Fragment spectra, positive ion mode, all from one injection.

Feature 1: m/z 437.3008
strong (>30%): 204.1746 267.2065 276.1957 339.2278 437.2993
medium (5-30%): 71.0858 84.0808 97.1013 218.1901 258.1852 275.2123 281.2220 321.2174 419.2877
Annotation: Composition C24H41N2O5+; not identified further. Retention time: 300 s.
Peak formulas, by exact mass: 437.2993 precursor | 339.2278 C18H31N2O4+ (C6H10O lost) | 321.2174 C18H29N2O3+ (C6H12O2 lost) | 281.2220 C16H29N2O2+ (C8H12O3 lost) | 276.1957 C17H26NO2+ (C7H15NO3 lost) | 275.2123 C17H27N2O+ (C7H14O4 lost) | 267.2065 C15H27N2O2+ (C9H14O3 lost) | 258.1852 C17H24NO+ (C7H17NO4 lost) | 218.1901 C15H24N+ | 204.1746 C14H22N+ | 97.1013 C7H13+ | 84.0808 C5H10N+ | 71.0858 C5H11+

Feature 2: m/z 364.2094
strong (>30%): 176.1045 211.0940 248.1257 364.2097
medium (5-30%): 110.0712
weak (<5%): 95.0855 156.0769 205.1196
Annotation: Likely formula C18H31NO5 ([M+Na]+, ion C18H31NNaO5+). Retention time: 301 s.
Peak formulas, by exact mass: 364.2097 precursor | 248.1257 C12H19NNaO3+ (C6H12O2 lost) | 211.0940 C9H16NaO4+ (C9H15NO lost) | 176.1045 C9H15NNaO+ (C9H16O4 lost)

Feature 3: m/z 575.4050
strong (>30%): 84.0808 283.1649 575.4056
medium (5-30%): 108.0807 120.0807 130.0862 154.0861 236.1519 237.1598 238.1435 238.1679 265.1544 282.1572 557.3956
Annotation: Composition C33H55N2O6+; not identified further. Retention time: 302 s.
Peak formulas, by exact mass: 575.4056 precursor | 557.3956 C33H53N2O5+ (H2O lost) | 283.1649 C14H23N2O4+ | 282.1572 C14H22N2O4+• | 265.1544 C14H21N2O3+ | 238.1679 C13H22N2O2+• | 238.1435 C13H20NO3+ | 237.1598 C13H21N2O2+ | 236.1519 C13H20N2O2+• | 154.0861 C8H12NO2+ | 130.0862 C6H12NO2+ | 120.0807 C8H10N+ | 108.0807 C7H10N+ | 84.0808 C5H10N+

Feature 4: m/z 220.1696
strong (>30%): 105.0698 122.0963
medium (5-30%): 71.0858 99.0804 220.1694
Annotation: Likely formula C14H21NO ([M+H]+, ion C14H22NO+). Retention time: 304 s.
Ranked candidates for C14H21NO [M+H]+: 3-methyl-N-(2-phenylethyl)pentanamide, CCC(C)CC(=O)NCCc1ccccc1, p=0.13 | Phenylethylamide 219.2, CCCCCC(=O)NCCc1ccccc1, p=0.09 | other, p=0.78
Peak formulas, by exact mass: 220.1694 precursor | 122.0963 C8H12N+ (C6H10O lost) | 105.0698 C8H9+ (C6H13NO lost) | 99.0804 C6H11O+ (C8H11N lost) | 71.0858 C5H11+ (C9H11NO lost)

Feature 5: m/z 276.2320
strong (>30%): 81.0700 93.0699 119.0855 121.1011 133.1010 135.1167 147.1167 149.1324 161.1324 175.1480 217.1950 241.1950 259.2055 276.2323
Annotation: Composition C18H30NO+; not identified further. Retention time: 305 s.
Peak formulas, by exact mass: 276.2323 precursor | 259.2055 C18H27O+ (NH3 lost) | 241.1950 C18H25+ (H2O + NH3 lost) | 217.1950 C16H25+ (C2H5NO lost) | 175.1480 C13H19+ (C5H11NO lost) | 161.1324 C12H17+ (C6H13NO lost) | 149.1324 C11H17+ (C7H13NO lost) | 147.1167 C11H15+ (C7H15NO lost) | 135.1167 C10H15+ (C8H15NO lost) | 119.0855 C9H11+ (C9H19NO lost) | 93.0699 C7H9+ (C11H21NO lost) | 81.0700 C6H9+ (C12H21NO lost)

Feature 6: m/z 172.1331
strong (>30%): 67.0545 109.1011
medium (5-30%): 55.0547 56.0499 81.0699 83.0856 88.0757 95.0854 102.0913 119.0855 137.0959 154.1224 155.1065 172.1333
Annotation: Level 3: related to FA 9:2, with +H3N (+17.0265 Da). Ion formula C9H18NO2+. Suggests ammonia added, most simply the ammonium adduct of the same compound. The link is tentative. Retention time: 305 s.
Peak formulas, by exact mass: 172.1333 precursor | 155.1065 C9H15O2+ (NH3 lost) | 154.1224 C9H16NO+ (H2O lost) | 137.0959 C9H13O+ (H2O + NH3 lost) | 119.0855 C9H11+ (2 H2O + NH3 lost) | 109.1011 C8H13+ (CH5NO2 lost) | 102.0913 C5H12NO+ (C4H6O lost) | 95.0854 C7H11+ (C2H7NO2 lost) | 88.0757 C4H10NO+ (C5H8O lost) | 83.0856 C6H11+ (C3H7NO2 lost) | 81.0699 C6H9+ (C3H9NO2 lost) | 67.0545 C5H7+ (C4H11NO2 lost) | 55.0547 C4H7+ (C5H11NO2 lost)

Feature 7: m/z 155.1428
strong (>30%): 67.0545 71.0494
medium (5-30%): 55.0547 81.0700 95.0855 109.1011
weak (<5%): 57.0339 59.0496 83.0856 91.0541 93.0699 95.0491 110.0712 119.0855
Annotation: Composition C10H19O+; not identified further. Retention time: 307 s.
Peak formulas, by exact mass: 109.1011 C8H13+ (C2H6O lost) | 95.0855 C7H11+ (C3H8O lost) | 83.0856 C6H11+ (C4H8O lost) | 81.0700 C6H9+ (C4H10O lost) | 71.0494 C4H7O+ (C6H12 lost) | 67.0545 C5H7+ (C5H12O lost) | 55.0547 C4H7+ (C6H12O lost)

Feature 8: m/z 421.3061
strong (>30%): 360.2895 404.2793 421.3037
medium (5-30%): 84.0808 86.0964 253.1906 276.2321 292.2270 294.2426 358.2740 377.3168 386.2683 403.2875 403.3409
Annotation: Composition C24H41N2O4+; not identified further. Retention time: 308 s.
Peak formulas, by exact mass: 421.3037 precursor | 404.2793 C24H38NO4+ (NH3 lost) | 386.2683 C24H36NO3+ (H2O + NH3 lost) | 377.3168 C23H41N2O2+ (CO2 lost) | 360.2895 C23H38NO2+ (CH3NO2 lost) | 358.2740 C23H36NO2+ (CH5NO2 lost) | 294.2426 C18H32NO2+ (C6H9NO2 lost) | 292.2270 C18H30NO2+ (C6H11NO2 lost) | 276.2321 C18H30NO+ (C6H11NO3 lost) | 253.1906 C14H25N2O2+ (C10H16O2 lost) | 86.0964 C5H12N+ | 84.0808 C5H10N+

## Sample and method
Source given for the study: environmental samples
Mass spectrometer: Q Exactive
Preparation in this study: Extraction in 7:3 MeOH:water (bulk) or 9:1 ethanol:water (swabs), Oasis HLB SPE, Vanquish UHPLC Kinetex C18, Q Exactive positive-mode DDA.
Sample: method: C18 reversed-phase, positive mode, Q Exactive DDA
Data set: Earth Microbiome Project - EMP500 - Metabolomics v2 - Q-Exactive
